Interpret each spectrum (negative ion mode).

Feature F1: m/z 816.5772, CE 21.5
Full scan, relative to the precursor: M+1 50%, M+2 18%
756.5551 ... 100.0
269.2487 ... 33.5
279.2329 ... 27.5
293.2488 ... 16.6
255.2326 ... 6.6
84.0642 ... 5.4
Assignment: Level 3: PC 17:0_18:2 | C43H82NO8P | [M+HCOO]-. tR 14.6 min.

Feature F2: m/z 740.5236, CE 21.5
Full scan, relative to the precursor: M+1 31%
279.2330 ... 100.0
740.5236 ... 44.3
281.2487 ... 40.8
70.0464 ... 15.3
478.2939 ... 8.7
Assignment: phosphatidylethanolamine; PE 18:1_18:2; C41H76NO8P; [M-H]-. tR 14.6 min.

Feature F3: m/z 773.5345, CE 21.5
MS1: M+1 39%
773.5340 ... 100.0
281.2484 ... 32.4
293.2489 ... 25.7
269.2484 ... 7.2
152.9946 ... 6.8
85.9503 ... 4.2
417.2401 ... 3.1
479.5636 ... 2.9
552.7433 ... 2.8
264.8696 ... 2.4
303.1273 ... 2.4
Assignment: Fragments are those of a phosphatidylglycerol (or its isomer BMP). Mass fits PG 18:1_18:1, C42H79O10P, as [M-H]-. tR 14.6 min.

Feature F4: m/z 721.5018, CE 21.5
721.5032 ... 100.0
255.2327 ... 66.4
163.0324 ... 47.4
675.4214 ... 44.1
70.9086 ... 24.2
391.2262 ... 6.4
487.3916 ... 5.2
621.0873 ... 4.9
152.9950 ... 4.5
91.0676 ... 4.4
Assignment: C38H74O10P-; most likely C38H75O10P as [M-H]-. No structure assigned. (p = 0.91). tR 14.7 min.

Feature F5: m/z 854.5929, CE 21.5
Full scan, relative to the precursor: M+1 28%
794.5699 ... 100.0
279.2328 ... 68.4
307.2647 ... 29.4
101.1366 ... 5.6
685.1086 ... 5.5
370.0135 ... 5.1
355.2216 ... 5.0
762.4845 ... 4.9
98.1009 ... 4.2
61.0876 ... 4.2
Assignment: Lipid: PC 18:2_20:2 (C46H84NO8P, [M+HCOO]-). tR 14.7 min.

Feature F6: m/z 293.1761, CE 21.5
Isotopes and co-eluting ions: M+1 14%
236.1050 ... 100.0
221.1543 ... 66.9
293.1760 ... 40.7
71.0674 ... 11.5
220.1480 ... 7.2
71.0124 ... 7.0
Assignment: C17H25O4-; most likely C17H26O4 as [M-H]-. No structure assigned. (p = 0.99). tR 14.8 min.
Structure candidates for C17H26O4 [M-H]-, most likely first: CC(C)(C)C1=CC(O)(CCC(=O)O)C=C(C(C)(C)C)C1=O 0.37; CCOC(=O)C1=CC(O)(C(C)(C)C)C(=O)C(C(C)(C)C)=C1 0.04; (3,5-ditert-butyl-4-hydroxyphenyl) 3-hydroxypropanoate, CC(C)(C)c1cc(OC(=O)CCO)cc(C(C)(C)C)c1O 0.04; not listed 0.55

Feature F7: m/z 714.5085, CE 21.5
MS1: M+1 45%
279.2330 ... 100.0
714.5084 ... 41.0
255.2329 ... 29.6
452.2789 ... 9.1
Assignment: Level 3: PE 16:0_18:2 | C39H74NO8P | [M-H]-. tR 14.8 min.

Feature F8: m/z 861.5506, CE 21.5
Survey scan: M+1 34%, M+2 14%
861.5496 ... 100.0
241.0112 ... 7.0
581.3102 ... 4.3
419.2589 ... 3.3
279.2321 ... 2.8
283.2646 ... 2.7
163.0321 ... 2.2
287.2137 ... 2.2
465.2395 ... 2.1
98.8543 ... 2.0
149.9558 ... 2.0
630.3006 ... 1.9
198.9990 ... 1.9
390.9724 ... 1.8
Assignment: phosphatidylinositol; PI 18:0_18:2; C45H83O13P; [M-H]-. tR 14.9 min.

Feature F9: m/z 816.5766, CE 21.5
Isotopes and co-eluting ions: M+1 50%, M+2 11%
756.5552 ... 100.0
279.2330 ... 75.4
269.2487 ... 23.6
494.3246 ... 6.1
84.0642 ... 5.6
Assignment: PC 17:0_18:2, C43H82NO8P, [M+HCOO]-; phosphatidylcholine by its class-specific fragments. tR 14.9 min.

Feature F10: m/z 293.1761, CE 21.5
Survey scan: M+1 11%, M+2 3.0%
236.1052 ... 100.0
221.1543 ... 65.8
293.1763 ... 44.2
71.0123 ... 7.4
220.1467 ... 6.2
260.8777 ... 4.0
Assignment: The ion is C17H25O4-. (p = 1.00). tR 14.9 min.

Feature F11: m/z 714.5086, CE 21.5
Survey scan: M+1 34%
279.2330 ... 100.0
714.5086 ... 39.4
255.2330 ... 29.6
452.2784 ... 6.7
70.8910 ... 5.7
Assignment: C39H73NO8P-; most likely C39H74NO8P as [M-H]-. No structure assigned. (p = 0.98). tR 15.0 min.

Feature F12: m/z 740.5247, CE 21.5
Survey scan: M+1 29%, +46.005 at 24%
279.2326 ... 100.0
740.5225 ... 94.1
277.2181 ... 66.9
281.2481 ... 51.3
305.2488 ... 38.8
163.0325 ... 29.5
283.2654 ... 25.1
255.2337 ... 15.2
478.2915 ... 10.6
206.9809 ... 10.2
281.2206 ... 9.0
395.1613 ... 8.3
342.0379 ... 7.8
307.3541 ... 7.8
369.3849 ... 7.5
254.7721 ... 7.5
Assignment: C41H75NO8P-; most likely C41H76NO8P as [M-H]-. No structure assigned. (p = 0.96). tR 15.0 min.

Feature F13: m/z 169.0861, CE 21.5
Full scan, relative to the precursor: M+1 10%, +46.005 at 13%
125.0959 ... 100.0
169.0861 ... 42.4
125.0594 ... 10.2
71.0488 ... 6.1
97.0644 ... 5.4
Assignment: No confident match or formula. tR 15.1 min.

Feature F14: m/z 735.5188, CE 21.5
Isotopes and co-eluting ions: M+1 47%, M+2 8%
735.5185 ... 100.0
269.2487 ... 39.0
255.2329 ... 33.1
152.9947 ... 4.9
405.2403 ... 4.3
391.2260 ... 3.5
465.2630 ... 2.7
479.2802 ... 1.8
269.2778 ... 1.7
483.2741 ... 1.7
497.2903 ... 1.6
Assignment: [M-H]- of PG 16:0_17:0, C39H77O10P (rule-based lipid annotation). tR 15.1 min.

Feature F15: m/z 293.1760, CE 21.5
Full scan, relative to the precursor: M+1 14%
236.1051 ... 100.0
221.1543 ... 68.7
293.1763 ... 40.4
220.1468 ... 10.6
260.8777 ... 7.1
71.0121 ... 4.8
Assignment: The ion is C17H25O4-. (p = 1.00). tR 15.1 min.

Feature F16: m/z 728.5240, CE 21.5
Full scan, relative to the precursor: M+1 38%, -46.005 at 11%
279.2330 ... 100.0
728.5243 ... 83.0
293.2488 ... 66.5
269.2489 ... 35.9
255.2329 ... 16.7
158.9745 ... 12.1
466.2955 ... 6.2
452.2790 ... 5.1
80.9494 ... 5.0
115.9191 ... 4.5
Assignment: [M-H]- of PE 35:2, C40H76NO8P (rule-based lipid annotation). Sum composition; the individual chains are not resolved. tR 15.2 min.

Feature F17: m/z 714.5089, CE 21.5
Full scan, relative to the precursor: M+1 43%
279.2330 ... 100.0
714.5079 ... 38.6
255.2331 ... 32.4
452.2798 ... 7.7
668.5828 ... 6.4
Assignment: C39H73NO8P-; most likely C39H74NO8P as [M-H]-. No structure assigned. (p = 0.96). tR 15.2 min.

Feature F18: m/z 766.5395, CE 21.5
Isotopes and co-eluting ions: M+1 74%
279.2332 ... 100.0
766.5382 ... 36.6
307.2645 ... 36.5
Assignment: C43H77NO8P-; most likely C43H78NO8P as [M-H]-. No structure assigned. Class: Glycerophospholipids. (p = 0.97). tR 15.2 min.

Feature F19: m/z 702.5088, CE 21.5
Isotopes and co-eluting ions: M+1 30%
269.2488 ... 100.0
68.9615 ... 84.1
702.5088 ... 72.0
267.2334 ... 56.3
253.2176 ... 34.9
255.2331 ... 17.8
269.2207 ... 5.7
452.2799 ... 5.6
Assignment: Level 3: PE 33:1 | C38H74NO8P | [M-H]-. tR 15.3 min.

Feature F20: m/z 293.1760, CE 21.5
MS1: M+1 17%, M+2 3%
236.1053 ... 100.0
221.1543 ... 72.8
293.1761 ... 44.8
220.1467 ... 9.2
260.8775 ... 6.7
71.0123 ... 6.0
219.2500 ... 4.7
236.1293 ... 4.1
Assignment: C17H25O4-; most likely C17H26O4 as [M-H]-. No structure assigned. (p = 0.99). tR 15.3 min.
Structure candidates for C17H26O4 [M-H]-, most likely first: CC(C)(C)C1=CC(O)(CCC(=O)O)C=C(C(C)(C)C)C1=O 0.37; CCOC(=O)C1=CC(O)(C(C)(C)C)C(=O)C(C(C)(C)C)=C1 0.04; (3,5-ditert-butyl-4-hydroxyphenyl) 3-hydroxypropanoate, CC(C)(C)c1cc(OC(=O)CCO)cc(C(C)(C)C)c1O 0.04; not listed 0.55

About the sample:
Organism: Solanum lycopersicum
Instrument: Thermo Q Exactive Plus Orbitrap
Strain: Moneymaker
Treatment: control (no waterlogging)
Extract: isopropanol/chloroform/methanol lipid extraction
Method: C30 reversed phase, negative mode
Material: roots
Data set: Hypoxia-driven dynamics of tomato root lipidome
